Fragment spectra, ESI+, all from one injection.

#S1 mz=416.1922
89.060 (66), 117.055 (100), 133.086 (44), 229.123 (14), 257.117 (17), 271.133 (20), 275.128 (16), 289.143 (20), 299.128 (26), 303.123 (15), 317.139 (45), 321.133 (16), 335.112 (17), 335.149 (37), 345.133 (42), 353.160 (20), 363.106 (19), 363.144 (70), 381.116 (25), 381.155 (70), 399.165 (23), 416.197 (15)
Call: Ion C19H30NO9+, likely [M+NH4]+ of C19H26O9; structure open. (p = 0.96). Retention time: 248 s.
Annotated peaks: 399.165 = C19H27O9+ (NH3 lost) | 381.155 = C19H25O8+ (H2O + NH3 lost) | 363.144 = C19H23O7+ (2 H2O + NH3 lost) | 353.160 = C18H25O7+ (CH5NO2 lost) | 345.133 = C19H21O6+ (H9NO3 lost) | 335.149 = C18H23O6+ (CH7NO3 lost) | 335.112 = C17H19O7+ (C2H11NO2 lost) | 321.133 = C17H21O6+ (C2H9NO3 lost) | 317.139 = C18H21O5+ (CH9NO4 lost) | 303.123 = C17H19O5+ | 299.128 = C18H19O4+ | 289.143 = C17H21O4+ | 275.128 = C16H19O4+ | 271.133 = C17H19O3+ | 257.117 = C16H17O3+ | 117.055 = C5H9O3+ | 89.060 = C4H9O2+

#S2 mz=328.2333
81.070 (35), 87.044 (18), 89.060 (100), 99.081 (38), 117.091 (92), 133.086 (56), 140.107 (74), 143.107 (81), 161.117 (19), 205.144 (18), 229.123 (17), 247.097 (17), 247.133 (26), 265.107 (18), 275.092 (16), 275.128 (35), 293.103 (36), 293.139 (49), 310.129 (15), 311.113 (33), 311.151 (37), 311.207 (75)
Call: Ion formula C14H34NO7+; adduct and structure open. (p = 0.99). Retention time: 245 s.
Annotated peaks: 311.207 = C14H31O7+ (NH3 lost) | 161.117 = C8H17O3+ | 143.107 = C8H15O2+ | 117.091 = C6H13O2+ | 99.081 = C6H11O+ | 89.060 = C4H9O2+ | 87.044 = C4H7O2+ | 81.070 = C6H9+

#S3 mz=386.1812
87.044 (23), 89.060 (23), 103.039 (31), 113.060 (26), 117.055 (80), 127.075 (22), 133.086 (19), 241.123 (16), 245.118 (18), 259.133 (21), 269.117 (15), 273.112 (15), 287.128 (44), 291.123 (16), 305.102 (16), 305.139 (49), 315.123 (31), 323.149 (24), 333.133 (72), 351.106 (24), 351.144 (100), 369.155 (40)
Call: Ion C18H28NO8+, likely [M+NH4]+ of C18H24O8; structure open. (p = 0.97). Retention time: 243 s.
Annotated peaks: 369.155 = C18H25O8+ (NH3 lost) | 351.144 = C18H23O7+ (H2O + NH3 lost) | 333.133 = C18H21O6+ (2 H2O + NH3 lost) | 323.149 = C17H23O6+ (CH5NO2 lost) | 315.123 = C18H19O5+ (H9NO3 lost) | 305.139 = C17H21O5+ (CH7NO3 lost) | 305.102 = C16H17O6+ (C2H11NO2 lost) | 291.123 = C16H19O5+ (C2H9NO3 lost) | 287.128 = C17H19O4+ (CH9NO4 lost) | 273.112 = C16H17O4+ | 269.117 = C17H17O3+ | 259.133 = C16H19O3+ | 245.118 = C15H17O3+ | 241.123 = C16H17O2+ | 127.075 = C7H11O2+ | 117.055 = C5H9O3+ | 113.060 = C6H9O2+ | 103.039 = C4H7O3+ | 89.060 = C4H9O2+ | 87.044 = C4H7O2+

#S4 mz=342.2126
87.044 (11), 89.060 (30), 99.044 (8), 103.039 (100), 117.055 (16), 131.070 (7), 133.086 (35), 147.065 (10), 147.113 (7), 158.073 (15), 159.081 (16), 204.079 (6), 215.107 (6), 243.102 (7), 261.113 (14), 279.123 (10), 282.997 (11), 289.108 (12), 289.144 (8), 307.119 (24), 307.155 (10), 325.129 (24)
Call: Ion C14H32NO8+, likely [M+NH4]+ of C14H28O8; structure open. (p = 0.95). Retention time: 244 s.
Annotated peaks: 159.081 = C11H11O+ | 158.073 = C11H10O+• | 147.065 = C6H11O4+ | 131.070 = C6H11O3+ | 117.055 = C5H9O3+ | 103.039 = C4H7O3+ | 99.044 = C5H7O2+ | 89.060 = C4H9O2+ | 87.044 = C4H7O2+

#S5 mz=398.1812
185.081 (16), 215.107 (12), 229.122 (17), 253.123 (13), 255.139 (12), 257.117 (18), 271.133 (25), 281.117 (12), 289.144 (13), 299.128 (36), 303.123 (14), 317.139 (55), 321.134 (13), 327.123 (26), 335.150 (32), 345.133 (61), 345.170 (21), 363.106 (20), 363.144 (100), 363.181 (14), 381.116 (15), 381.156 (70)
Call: Ion C19H28NO8+, likely [M+NH4]+ of C19H24O8; structure open. (p = 0.97). Retention time: 245 s.
Annotated peaks: 381.156 = C19H25O8+ (NH3 lost) | 363.144 = C19H23O7+ (H2O + NH3 lost) | 345.133 = C19H21O6+ (2 H2O + NH3 lost) | 335.150 = C18H23O6+ (CH5NO2 lost) | 327.123 = C19H19O5+ (H9NO3 lost) | 321.134 = C17H21O6+ (C2H7NO2 lost) | 317.139 = C18H21O5+ (CH7NO3 lost) | 303.123 = C17H19O5+ (C2H9NO3 lost) | 299.128 = C18H19O4+ (CH9NO4 lost) | 289.144 = C17H21O4+ | 281.117 = C18H17O3+ | 271.133 = C17H19O3+ | 257.117 = C16H17O3+ | 255.139 = C17H19O2+ | 253.123 = C17H17O2+ | 229.122 = C15H17O2+ | 215.107 = C14H15O2+ | 185.081 = C9H13O4+

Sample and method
Source given for the study: Ocean Environmental Samples
Instrument: Q Exactive
Study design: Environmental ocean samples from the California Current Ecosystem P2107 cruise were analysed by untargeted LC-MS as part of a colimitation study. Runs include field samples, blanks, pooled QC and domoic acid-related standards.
Method: Q Exactive
Data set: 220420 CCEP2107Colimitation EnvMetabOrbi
Keywords: Ocean
MassIVE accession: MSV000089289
